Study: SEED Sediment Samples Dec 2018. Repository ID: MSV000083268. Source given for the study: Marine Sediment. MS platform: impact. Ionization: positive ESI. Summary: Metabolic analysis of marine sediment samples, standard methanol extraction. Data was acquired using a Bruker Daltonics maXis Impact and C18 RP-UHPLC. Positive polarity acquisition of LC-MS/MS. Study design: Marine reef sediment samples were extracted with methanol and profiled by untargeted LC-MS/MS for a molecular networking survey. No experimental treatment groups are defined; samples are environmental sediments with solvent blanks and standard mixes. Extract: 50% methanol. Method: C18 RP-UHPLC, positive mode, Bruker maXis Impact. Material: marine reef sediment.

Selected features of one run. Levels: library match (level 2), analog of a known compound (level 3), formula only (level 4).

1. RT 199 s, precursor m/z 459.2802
89.0594 100 C4H9O2+
133.0856 84
177.1114 18 C8H17O4+
134.0888 6
87.0440 6 C4H7O2+
90.0630 4
ID: Level 3: C20H42O11 | [M+H]+ | decaethylene glycol or isomer | C(O)COCCOCCOCCOCCOCCOCCOCCOCCOCCO

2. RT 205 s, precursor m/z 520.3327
133.0854 100
89.0596 68 C4H9O2+ from *CCOCCO
177.1113 38 C8H17O4+ from *CCOCCOCCOCCO
503.3047 13 C22H47O12+ loss of NH3
134.0889 8
271.1294 7
221.1376 6 C10H21O5+ from *CCOCCOCCOCCOCCO
87.0441 5 C4H7O2+
131.0697 4 C6H11O3+
ID: Level 2: undecaethylene glycol | C22H46O12 | [M+NH4]+ | OCCOCCOCCOCCOCCOCCOCCOCCOCCOCCOCCO Isomers are not excluded.

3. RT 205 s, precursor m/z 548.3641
133.0854 100
177.1111 42 C8H17O4+
89.0592 37 C4H9O2+
503.3034 26 C22H47O12+ loss of C2H7N
548.3663 22 precursor
504.3048 7
433.1667 6
221.1375 6 C10H21O5+
527.2556 6
87.0431 5 C4H7O2+
195.0600 5
175.0950 4 C8H15O4+
ID: Likely formula C24H50O12 ([M+NH4]+, ion C24H54NO12+). Confidence 0.92.
Candidates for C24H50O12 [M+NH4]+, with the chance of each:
- CCOCCOCCOCCOCCOCCOCCOCCOCCOCCOCCOCCO (in silico) (0.13)
- other (0.87)

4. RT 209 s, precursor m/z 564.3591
133.0855 100
89.0597 58 C4H9O2+ from *CCOCCO
177.1117 41 C8H17O4+ from *CCOCCOCCOCCO
293.1429 26
547.3320 16 C24H51O13+ loss of NH3
221.1378 8 C10H21O5+ from *CCOCCOCCOCCOCCO
134.0890 7
87.0442 5 C4H7O2+
548.3354 5
131.0698 5 C6H11O3+
175.0957 4 C8H15O4+
178.1152 4
ID: C24H50O13, seen as [M+NH4]+. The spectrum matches dodecaethylene glycol, OCCOCCOCCOCCOCCOCCOCCOCCOCCOCCOCCOCCO (MSI level 2).

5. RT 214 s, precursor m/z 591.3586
133.0853 100
89.0595 71 C4H9O2+ from *CCOCCO
177.1113 32 C8H17O4+ from *CCOCCOCCOCCO
87.0440 8 C4H7O2+
134.0888 7
131.0697 5 C6H11O3+
221.1378 5 C10H21O5+ from *CCOCCOCCOCCOCCO
175.0959 4 C8H15O4+
ID: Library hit: HO-PEG13-OH; C26H54O14; [M+H]+; OCCOCCOCCOCCOCCOCCOCCOCCOCCOCCOCCOCCOCCO.

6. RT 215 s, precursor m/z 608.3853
133.0854 100
89.0597 56 C4H9O2+ from *CCOCCO
177.1116 42 C8H17O4+ from *CCOCCOCCOCCO
591.3583 17
134.0888 9
221.1376 8 C10H21O5+ from *CCOCCOCCOCCOCCO
87.0437 6 C4H7O2+
131.0695 6
175.0958 6
592.3621 5
608.3837 5 precursor
ID: Putatively HO-PEG13-OH (C26H54O14, [M+NH4]+): OCCOCCOCCOCCOCCOCCOCCOCCOCCOCCOCCOCCOCCO

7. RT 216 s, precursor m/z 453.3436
453.3434 100 precursor
210.1486 64 C12H20NO2+
209.1644 52 C12H21N2O+
435.3327 41 C24H43N4O3+ loss of H2O
100.1118 36 C6H14N+
182.1535 24 C11H20NO+
326.2802 22 C18H36N3O2+ loss of C6H9NO2
226.1909 20 C12H24N3O+
336.2281 17 C18H30N3O3+ loss of C6H15NO
436.3359 13
211.1517 9
227.1761 7
327.2831 5
128.0700 5 C6H10NO2+
ID: Ion formula C24H45N4O4+; adduct and structure open. Confidence 1.00.

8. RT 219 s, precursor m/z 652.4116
133.0854 100
89.0596 50 C4H9O2+
177.1115 43 C8H17O4+
635.3836 19
652.4104 9 precursor
221.1377 9 C10H21O5+
134.0888 7
636.3870 7
131.0699 7 C6H11O3+
175.0959 6 C8H15O4+
87.0440 5 C4H7O2+
265.1636 4
ID: Tentative: HO-PEG14-OH (C28H58O15, [M+NH4]+), OCCOCCOCCOCCOCCOCCOCCOCCOCCOCCOCCOCCOCCOCCO, or a close isomer.

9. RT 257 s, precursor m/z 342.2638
342.2635 100 precursor
123.1164 73 C9H15+
81.0698 25 C6H9+
140.1428 22 C9H18N+
84.0808 11 C5H10N+
139.1113 9 C9H15O+
95.0855 8 C7H11+
121.1008 7 C9H13+
124.1199 7
185.1167 7 C10H17O3+ loss of C9H19NO
203.1270 4 C10H19O4+ loss of C9H17N
58.0670 3
ID: Ion formula C19H36NO4+; adduct and structure open. Confidence 1.00.

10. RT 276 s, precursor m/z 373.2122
149.0228 100 C8H5O3+
137.1319 23 C10H17+
166.0495 18 C8H8NO3+
150.0261 9
95.0853 8 C7H11+
302.1749 6 C18H24NO3+ loss of C3H5NO
355.2007 5 C21H27N2O3+ loss of H2O
373.2108 5 precursor
178.0494 5 C9H8NO3+ loss of C12H21NO
81.0699 4 C6H9+
154.1586 4 C10H20N+
ID: Likely formula C21H28N2O4 ([M+H]+, ion C21H29N2O4+). Likely class: Benzene and substituted derivatives. Confidence 0.96.

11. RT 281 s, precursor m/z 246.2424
246.2426 100 precursor
228.2307 22 C14H30NO+ loss of H2O
88.0754 13
106.0860 10
102.0917 7
202.2166 5 C12H28NO+ loss of C2H4O
70.0648 4
148.0385 4
229.2342 3
85.1021 2
206.0790 1
184.2064 1 C12H26N+ loss of C2H6O2
222.0042 1
120.0451 1
ID: Ion formula C14H32NO2+; adduct and structure open. Confidence 1.00.

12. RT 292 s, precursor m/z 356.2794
356.2791 100 precursor
123.1163 58 C9H15+
140.1427 24 C9H18N+
81.0698 19 C6H9+
139.1110 12 C9H15O+
84.0808 8 C5H10N+
217.1423 7 C11H21O4+ loss of C9H17N
121.1006 7 C9H13+
124.1201 6
95.0853 6 C7H11+
199.1324 5 C11H19O3+ loss of C9H19NO
58.0677 2
ID: Likely formula C20H37NO4 ([M+H]+, ion C20H38NO4+). Confidence 0.97.
Candidates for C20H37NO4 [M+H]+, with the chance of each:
- COC(=O)CCCCCCCCC(=O)OC1CC(C)(C)NC(C)(C)C1 (in silico) (0.20)
- other (0.80)

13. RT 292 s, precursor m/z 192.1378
119.0491 100 C8H7O+ loss of C4H11N
91.0542 48 C7H7+ loss of C5H11NO
192.1377 11 precursor
120.0520 7
107.0482 6 C7H7O+ loss of C5H11N
109.0639 5 C7H9O+ loss of C5H9N
135.0423 5
ID: Ion formula C12H18NO+; adduct and structure open. Confidence 1.00.

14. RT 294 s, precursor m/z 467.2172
149.0228 100 C8H5O3+
166.0494 33 C8H8NO3+
137.1320 31 C10H17+
284.1640 23 C18H22NO2+ loss of C8H9NO4
449.2063 13 C26H29N2O5+ loss of H2O
148.0387 12 C8H6NO2+
302.1746 12 C18H24NO3+ loss of C8H7NO3
150.0261 9
154.1584 9 C10H20N+
178.0491 7 C9H8NO3+
467.2172 7 precursor
95.0852 6 C7H11+
314.0656 6 C16H12NO6+ loss of C10H19N
450.2094 5
ID: Likely formula C26H30N2O6 ([M+H]+, ion C26H31N2O6+). Confidence 0.93.

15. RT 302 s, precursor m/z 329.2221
105.0331 100 C7H5O+
137.1319 95 C10H17+ loss of C10H12N2O2
154.1583 31 C10H20N+ loss of C10H9NO2
95.0851 26 C7H11+
208.1686 20 C13H22NO+ loss of C7H7NO
122.0596 16 C7H8NO+
329.2220 12 precursor
81.0701 12 C6H9+
138.1351 9
106.0365 7
84.0443 6 C4H6NO+
207.1842 5 C13H23N2+ loss of C7H6O2
72.0445 4 C3H6NO+
ID: Likely formula C20H28N2O2 ([M+H]+, ion C20H29N2O2+). Confidence 0.96.
Candidates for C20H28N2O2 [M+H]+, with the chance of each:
- C=CC(=O)NC1CC(C)(C)CC(C)(CNC(=O)c2ccccc2)C1 (in silico) (0.17)
- other (0.83)

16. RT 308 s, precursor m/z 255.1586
109.1012 100 C8H13+ loss of C6H10O4
195.1376 90 C12H19O2+ loss of C2H4O2
167.1423 76 C11H19O+ loss of C3H4O3
149.1313 76 C11H17+ loss of C3H6O4
139.0744 52 C8H11O2+ loss of C6H12O2
151.1467 52 C11H19+ loss of C3H4O4
125.0955 44 C8H13O+ loss of C6H10O3
111.0803 40 C7H11O+ loss of C7H12O3
107.0851 34 C8H11+ loss of C6H12O4
137.0956 32 C9H13O+ loss of C5H10O3
121.1013 25 C9H13+ loss of C5H10O4
95.0850 24 C7H11+ loss of C7H12O4
123.1165 22 C9H15+ loss of C5H8O4
119.0853 12 C9H11+ loss of C5H12O4
ID: Ion formula C14H23O4+; adduct and structure open. Confidence 1.00.

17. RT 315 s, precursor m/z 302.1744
149.0229 100 C8H5O3+ loss of C10H19N
302.1743 89 precursor
95.0852 19 C7H11+
166.0490 17 C8H8NO3+ loss of C10H16
137.1317 10 C10H17+ loss of C8H7NO3
150.0264 6
81.0700 4 C6H9+
ID: Ion formula C18H24NO3+; adduct and structure open. Confidence 0.94.

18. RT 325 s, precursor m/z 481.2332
163.0384 100 C9H7O3+
149.0229 71 C8H5O3+
137.1324 37 C10H17+
166.0494 24 C8H8NO3+
180.0652 24 C9H10NO3+
481.2332 24 precursor
154.1582 18 C10H20N+
463.2241 14
302.1735 14 C18H24NO3+ loss of C9H9NO3
284.1637 11 C18H22NO2+ loss of C9H11NO4
164.0418 11
95.0855 10 C7H11+
316.1901 8 C19H26NO3+ loss of C8H7NO3
150.0264 7
ID: Likely formula C27H32N2O6 ([M+H]+, ion C27H33N2O6+). Confidence 0.99.

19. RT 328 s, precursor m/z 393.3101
266.2477 100 C17H32NO+ loss of C6H9NO2
375.3003 57 C23H39N2O2+ loss of H2O
393.3092 45 precursor
267.2509 22
376.3040 13
231.2112 6
95.0852 5 C7H11+
147.1158 5 C11H15+
249.2222 5
161.1340 5
121.1023 5
238.2500 4
149.1319 4 C11H17+
ID: Ion formula C23H41N2O3+; adduct and structure open. Confidence 0.94.

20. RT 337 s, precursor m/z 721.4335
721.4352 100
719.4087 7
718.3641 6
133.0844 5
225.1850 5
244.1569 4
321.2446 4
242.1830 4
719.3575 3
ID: Unknown.

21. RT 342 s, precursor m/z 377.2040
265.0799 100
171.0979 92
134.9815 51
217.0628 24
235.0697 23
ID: Unknown.

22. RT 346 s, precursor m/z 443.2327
443.2326 100 precursor
399.1703 11 C25H23N2O3+ loss of C3H8
400.1739 3
413.1859 1 C26H25N2O3+ loss of C2H6
ID: Ion formula C28H31N2O3+; adduct and structure open. Confidence 1.00.

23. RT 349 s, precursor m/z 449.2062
160.0385 100 C9H6NO2+
166.0488 32 C8H8NO3+
137.1319 30 C10H17+
148.0381 13 C8H6NO2+
161.0416 11
284.1638 11 C18H22NO2+ loss of C8H7NO3
149.0226 8 C8H5O3+
174.0534 4
167.0512 4
ID: Likely formula C26H28N2O5 ([M+H]+, ion C26H29N2O5+). Confidence 0.97.

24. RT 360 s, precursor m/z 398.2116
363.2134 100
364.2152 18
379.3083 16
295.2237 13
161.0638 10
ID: No annotation.

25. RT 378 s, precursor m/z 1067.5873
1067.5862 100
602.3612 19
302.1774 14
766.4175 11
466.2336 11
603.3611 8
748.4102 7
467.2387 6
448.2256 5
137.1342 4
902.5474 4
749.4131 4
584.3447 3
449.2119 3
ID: No confident match or formula.

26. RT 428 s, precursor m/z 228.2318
228.2315 100 precursor
88.0756 14 C4H10NO+ loss of C10H20
102.0906 13 C5H12NO+ loss of C9H18
116.1070 5 C6H14NO+ loss of C8H16
74.0601 3 C3H8NO+ loss of C11H22
130.1221 3 C7H16NO+ loss of C7H14
158.1538 2 C9H20NO+ loss of C5H10
144.1375 2 C8H18NO+ loss of C6H12
83.0865 1
69.0685 1
83.0490 1 C5H7O+ loss of C9H23N
103.0941 1
172.1706 1
81.0701 1 C6H9+ loss of C8H21NO
ID: Likely formula C14H29NO ([M+H]+, ion C14H30NO+). Confidence 0.99.
Candidates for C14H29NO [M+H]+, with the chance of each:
- Tetradecanamide, CCCCCCCCCCCCCC(N)=O (0.30)
- NN-Dimethyllauramide, CCCCCCCCCCCC(=O)N(C)C (0.09)
- other (0.61)

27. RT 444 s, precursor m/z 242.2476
242.2474 100 precursor
88.0759 11 C4H10NO+ loss of C11H22
102.0911 8 C5H12NO+ loss of C10H20
130.1233 3
172.1673 3
116.1065 3 C6H14NO+ loss of C9H18
83.0847 2 C6H11+ loss of C9H21NO
186.1853 2 C11H24NO+ loss of C4H8
74.0587 2
100.0758 1 C5H10NO+ loss of C10H22
95.0850 1 C7H11+ loss of C8H21NO
107.0860 1 C8H11+ loss of C7H21NO
103.0913 1
72.0456 1
ID: Likely formula C15H31NO ([M+H]+, ion C15H32NO+). Confidence 0.96.
